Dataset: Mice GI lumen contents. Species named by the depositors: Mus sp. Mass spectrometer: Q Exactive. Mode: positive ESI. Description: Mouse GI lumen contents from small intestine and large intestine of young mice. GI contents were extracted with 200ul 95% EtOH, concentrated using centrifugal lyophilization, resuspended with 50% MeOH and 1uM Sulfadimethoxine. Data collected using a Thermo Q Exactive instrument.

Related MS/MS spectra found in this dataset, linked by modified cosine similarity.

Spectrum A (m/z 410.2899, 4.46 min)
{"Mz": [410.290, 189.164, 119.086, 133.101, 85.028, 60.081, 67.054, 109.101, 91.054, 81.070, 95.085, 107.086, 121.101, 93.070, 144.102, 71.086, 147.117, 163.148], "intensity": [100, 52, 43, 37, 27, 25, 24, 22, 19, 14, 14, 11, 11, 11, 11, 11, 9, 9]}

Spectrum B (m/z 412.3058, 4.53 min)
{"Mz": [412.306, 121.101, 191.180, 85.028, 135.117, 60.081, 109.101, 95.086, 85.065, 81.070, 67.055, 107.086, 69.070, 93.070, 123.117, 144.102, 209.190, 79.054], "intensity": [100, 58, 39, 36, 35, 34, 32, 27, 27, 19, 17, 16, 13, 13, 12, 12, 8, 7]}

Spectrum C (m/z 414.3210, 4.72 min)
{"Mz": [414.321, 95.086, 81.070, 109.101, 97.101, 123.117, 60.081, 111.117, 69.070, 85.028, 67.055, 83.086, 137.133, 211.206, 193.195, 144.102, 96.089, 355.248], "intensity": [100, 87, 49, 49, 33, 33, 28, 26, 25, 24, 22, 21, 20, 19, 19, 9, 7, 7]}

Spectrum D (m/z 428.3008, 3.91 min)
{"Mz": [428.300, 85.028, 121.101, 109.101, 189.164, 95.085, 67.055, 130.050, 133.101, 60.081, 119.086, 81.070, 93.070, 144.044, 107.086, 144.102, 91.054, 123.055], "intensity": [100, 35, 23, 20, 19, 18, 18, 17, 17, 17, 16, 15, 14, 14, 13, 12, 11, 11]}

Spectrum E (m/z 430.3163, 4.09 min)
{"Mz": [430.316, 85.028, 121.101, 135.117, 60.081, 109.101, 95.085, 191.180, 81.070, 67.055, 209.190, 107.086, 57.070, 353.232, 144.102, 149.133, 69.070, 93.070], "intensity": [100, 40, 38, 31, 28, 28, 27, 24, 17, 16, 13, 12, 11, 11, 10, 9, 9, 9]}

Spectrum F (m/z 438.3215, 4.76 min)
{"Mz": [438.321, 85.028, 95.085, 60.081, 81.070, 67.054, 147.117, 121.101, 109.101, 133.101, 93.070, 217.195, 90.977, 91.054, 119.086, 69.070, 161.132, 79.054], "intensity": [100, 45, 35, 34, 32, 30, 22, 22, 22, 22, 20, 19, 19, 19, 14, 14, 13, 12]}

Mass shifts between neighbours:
B to E: +18.010, +H2O
A to B: +2.016, +H2
B to F: +26.016, +C2H2
B to C: +2.015, +H2
A to D: +18.011, +H2O

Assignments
B: CAR 16:2;O, C23H41NO5, [M+H]+; acylcarnitine by its class-specific fragments.
E: acylcarnitine; CAR 16:1;O2; C23H43NO6; [M+H]+.
A: CAR 16:3;O, C23H39NO5, [M+H]+; acylcarnitine by its class-specific fragments. Only the carbons, unsaturation and extra oxygens of the chain are known.
F: acylcarnitine; CAR 18:3;O; C25H43NO5; [M+H]+.
C: Ion formula C23H44NO5+; adduct and structure open.
D: CAR 16:2;O2, C23H41NO6, [M+H]+; acylcarnitine by its class-specific fragments.
